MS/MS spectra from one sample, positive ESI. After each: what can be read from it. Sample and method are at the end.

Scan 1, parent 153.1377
> [55.0534,100] C4H7+ loss of C5H10N2
> [56.0481,29] C3H6N+ loss of C6H11N
> [66.0392,18]
> [69.0577,24]
> [69.0699,61] C5H9+ loss of C4H8N2
> [70.0695,18]
> [71.0708,30]
> [79.0551,25] C6H7+ loss of C3H10N2
> [96.0787,51]
> [97.0747,31] C5H9N2+ loss of C4H8
> [97.0906,13]
> [98.0838,18]
> [109.0743,36]
> [111.0934,23]
> [125.1026,13]
> [137.1077,16] C8H13N2+ loss of CH4
> [138.1095,15]
> [153.1359,14]
Annotation: Ion formula C9H17N2+; adduct and structure open. Likely class: Azepanes. Retention time: 261 s.

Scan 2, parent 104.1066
> [52.0343,3]
> [58.0665,100] C3H8N+ loss of C2H6O
> [59.0675,15]
> [60.0795,12] C3H10N+ loss of C2H4O
> [87.9249,3]
Annotation: Ion formula C5H14NO+; adduct and structure open. Likely class: Organonitrogen compounds. Retention time: 247 s.

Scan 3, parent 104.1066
> [51.0219,14]
> [52.0296,11]
> [58.0658,100] C3H8N+ loss of C2H6O
> [60.0829,22]
> [76.9364,5]
> [87.9274,9]
Annotation: Ion formula C5H14NO+; adduct and structure open. Likely class: Organonitrogen compounds. Retention time: 243 s.

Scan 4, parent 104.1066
> [56.0488,3]
> [58.0657,100] C3H8N+ loss of C2H6O
> [59.0712,9]
> [60.0796,13] C3H10N+ loss of C2H4O
> [74.9205,19]
> [77.0122,8]
> [88.9358,5]
> [90.9124,9]
> [91.9269,5]
Annotation: Ion formula C5H14NO+; adduct and structure open. Likely class: Organonitrogen compounds. Retention time: 244 s.

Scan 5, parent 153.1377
> [54.0332,13] C3H4N+ loss of C6H13N
> [55.0551,43] C4H7+ loss of C5H10N2
> [56.0468,6]
> [68.0474,8]
> [69.0708,21] C5H9+ loss of C4H8N2
> [71.0657,9]
> [77.0383,12]
> [81.0564,22]
> [83.0680,7]
> [96.0795,100] C6H10N+ loss of C3H7N
> [97.0826,8]
> [98.0811,27]
> [109.0762,7] C6H9N2+ loss of C3H8
> [111.0924,19] C6H11N2+ loss of C3H6
> [112.0924,8]
> [123.0893,12]
> [137.1096,7]
> [153.1371,54] precursor
Annotation: C9H16N2, [M+H]+: 1,8-Diazabicyclo[5.4.0]undec-7-ene or an isomer (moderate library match). C1CCC2=NCCCN2CC1. Retention time: 260 s.

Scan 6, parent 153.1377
> [55.0191,18]
> [55.0519,62]
> [56.0568,15]
> [68.0478,42]
> [69.0520,14]
> [69.0676,57]
> [77.0392,12] C6H5+ loss of C3H12N2
> [84.0672,69]
> [95.0596,19] C5H7N2+ loss of C4H10
> [96.0800,63] C6H10N+ loss of C3H7N
> [98.0835,36]
> [99.0844,14]
> [109.0767,58] C6H9N2+ loss of C3H8
> [110.0833,13]
> [111.0917,100] C6H11N2+ loss of C3H6
> [112.0942,18]
> [137.1064,45] C8H13N2+ loss of CH4
> [153.1408,32]
Annotation: Ion formula C9H17N2+; adduct and structure open. Likely class: Azepanes. Retention time: 244 s.

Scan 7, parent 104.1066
> [56.0479,9]
> [58.0652,100] C3H8N+ loss of C2H6O
> [59.0727,6]
> [60.0822,9] C3H10N+ loss of C2H4O
> [74.9208,6]
> [87.9250,5]
Annotation: Ion formula C5H14NO+; adduct and structure open. Likely class: Organonitrogen compounds. Retention time: 251 s.

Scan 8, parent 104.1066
> [51.0207,6]
> [58.0641,100] C3H8N+ loss of C2H6O
> [60.0797,18] C3H10N+ loss of C2H4O
> [74.9200,14]
> [77.0344,5]
> [79.0363,9]
> [90.9131,5]
Annotation: Ion formula C5H14NO+; adduct and structure open. Likely class: Organonitrogen compounds. Retention time: 245 s.

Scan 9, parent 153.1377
> [55.0540,37] C4H7+ loss of C5H10N2
> [56.0500,13] C3H6N+ loss of C6H11N
> [68.0478,24]
> [69.0701,68] C5H9+ loss of C4H8N2
> [70.0653,12] C4H8N+ loss of C5H9N
> [79.0554,2]
> [80.0484,10] C5H6N+ loss of C4H11N
> [80.0589,10]
> [84.0677,26]
> [95.0590,13] C5H7N2+ loss of C4H10
> [96.0814,100] C6H10N+ loss of C3H7N
> [98.0816,61]
> [99.0925,7] C5H11N2+ loss of C4H6
> [109.0745,35] C6H9N2+ loss of C3H8
> [111.0910,53] C6H11N2+ loss of C3H6
> [112.0946,23]
> [123.0909,31] C7H11N2+ loss of C2H6
> [125.1085,19] C7H13N2+ loss of C2H4
Annotation: Ion formula C9H17N2+; adduct and structure open. Likely class: Azepanes. Retention time: 260 s.

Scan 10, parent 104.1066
> [51.0236,14]
> [56.0499,3]
> [58.0650,100] C3H8N+ loss of C2H6O
> [59.0684,28]
> [60.0777,6]
> [74.9219,4]
> [91.9237,5]
Annotation: Ion formula C5H14NO+; adduct and structure open. Likely class: Organonitrogen compounds. Retention time: 242 s.

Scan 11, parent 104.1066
> [51.0233,6]
> [52.0263,3]
> [56.0493,7] C3H6N+ loss of C2H8O
> [58.0647,100] C3H8N+ loss of C2H6O
> [59.0706,3]
> [60.0808,15] C3H10N+ loss of C2H4O
> [65.0413,7]
> [74.9215,7]
> [91.9263,3]
Annotation: Ion formula C5H14NO+; adduct and structure open. Likely class: Organonitrogen compounds. Retention time: 248 s.

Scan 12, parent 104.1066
> [50.0116,6]
> [58.0658,100] C3H8N+ loss of C2H6O
> [59.0668,5]
> [60.0810,26] C3H10N+ loss of C2H4O
> [74.9201,22]
Annotation: Ion formula C5H14NO+; adduct and structure open. Likely class: Organonitrogen compounds. Retention time: 257 s.

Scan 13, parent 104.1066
> [51.0240,25]
> [58.0648,100] C3H8N+ loss of C2H6O
> [59.0677,8]
> [60.0794,7] C3H10N+ loss of C2H4O
> [74.9180,21]
> [75.1057,3]
> [75.9280,4]
Annotation: Ion formula C5H14NO+; adduct and structure open. Likely class: Organonitrogen compounds. Retention time: 243 s.

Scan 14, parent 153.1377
> [55.0274,16]
> [55.0564,95]
> [57.0567,15]
> [58.0634,35]
> [68.0506,26] C4H6N+ loss of C5H11N
> [69.0558,28]
> [69.0697,100] C5H9+ loss of C4H8N2
> [70.0741,21]
> [71.0576,10]
> [71.0703,9]
> [96.0795,52] C6H10N+ loss of C3H7N
> [97.0766,24] C5H9N2+ loss of C4H8
> [98.0878,32]
> [109.0742,25]
> [111.0658,18]
> [111.0926,81] C6H11N2+ loss of C3H6
> [137.1066,46] C8H13N2+ loss of CH4
> [153.1393,80] precursor
Annotation: Ion formula C9H17N2+; adduct and structure open. Likely class: Azepanes. Retention time: 241 s.

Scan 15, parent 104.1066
> [57.0595,8]
> [58.0650,100] C3H8N+ loss of C2H6O
> [74.9183,13]
> [87.9300,3]
> [90.9159,12]
Annotation: Ion formula C5H14NO+; adduct and structure open. Retention time: 253 s.

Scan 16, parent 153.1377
> [55.0535,54] C4H7+ loss of C5H10N2
> [56.0345,23]
> [57.0616,9]
> [58.0644,26] C3H8N+ loss of C6H9N
> [68.0499,26] C4H6N+ loss of C5H11N
> [69.0695,100] C5H9+ loss of C4H8N2
> [70.0649,12] C4H8N+ loss of C5H9N
> [80.0526,8]
> [83.0622,25]
> [84.0681,30]
> [94.0632,7]
> [95.0611,11] C5H7N2+ loss of C4H10
> [96.0801,57] C6H10N+ loss of C3H7N
> [97.0823,15]
> [98.0822,41]
> [109.0754,46] C6H9N2+ loss of C3H8
> [111.0901,48] C6H11N2+ loss of C3H6
> [153.1382,35] precursor
Annotation: Ion formula C9H17N2+; adduct and structure open. Likely class: Azepanes. Retention time: 241 s.

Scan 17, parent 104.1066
> [58.0656,100] C3H8N+ loss of C2H6O
> [60.0811,20] C3H10N+ loss of C2H4O
> [74.9207,12]
> [77.0376,7]
Annotation: Ion formula C5H14NO+; adduct and structure open. Retention time: 256 s.

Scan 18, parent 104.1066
> [51.0209,11]
> [56.0497,6] C3H6N+ loss of C2H8O
> [58.0654,100] C3H8N+ loss of C2H6O
> [60.0805,7] C3H10N+ loss of C2H4O
> [74.9181,11]
> [75.9273,15]
> [78.0323,9]
Annotation: Ion formula C5H14NO+; adduct and structure open. Retention time: 241 s.

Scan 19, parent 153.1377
> [55.0527,98] C4H7+ loss of C5H10N2
> [56.0486,9] C3H6N+ loss of C6H11N
> [58.0611,14]
> [68.0484,19] C4H6N+ loss of C5H11N
> [69.0560,14]
> [69.0711,100] C5H9+ loss of C4H8N2
> [70.0624,31]
> [82.0652,9] C5H8N+ loss of C4H9N
> [83.0610,8] C4H7N2+ loss of C5H10
> [84.0790,14]
> [95.0585,7]
> [96.0776,29]
> [98.0833,70]
> [109.0746,32] C6H9N2+ loss of C3H8
> [110.0866,21]
> [111.0893,66]
> [125.1051,13]
> [153.1360,10]
Annotation: Ion formula C9H17N2+; adduct and structure open. Likely class: Azepanes. Retention time: 259 s.

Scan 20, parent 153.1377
> [54.0306,18]
> [56.0465,31]
> [58.0663,23] C3H8N+ loss of C6H9N
> [59.0275,21]
> [67.0532,22] C5H7+ loss of C4H10N2
> [68.0523,32]
> [69.0693,32] C5H9+ loss of C4H8N2
> [79.0529,24] C6H7+ loss of C3H10N2
> [81.0446,17] C4H5N2+ loss of C5H12
> [81.0574,48]
> [95.0581,36]
> [96.0801,100] C6H10N+ loss of C3H7N
> [97.0780,40]
> [98.0837,46]
> [111.0926,49] C6H11N2+ loss of C3H6
> [112.0929,16]
> [125.1039,16]
> [153.1362,19]
Annotation: Ion formula C9H17N2+; adduct and structure open. Retention time: 248 s.

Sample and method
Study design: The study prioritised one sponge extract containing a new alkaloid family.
Sample metadata: run type: standard; method: UPLC-QTOF MS/MS, Agilent 6545
Data set: Marine Specimens Lab
Accession: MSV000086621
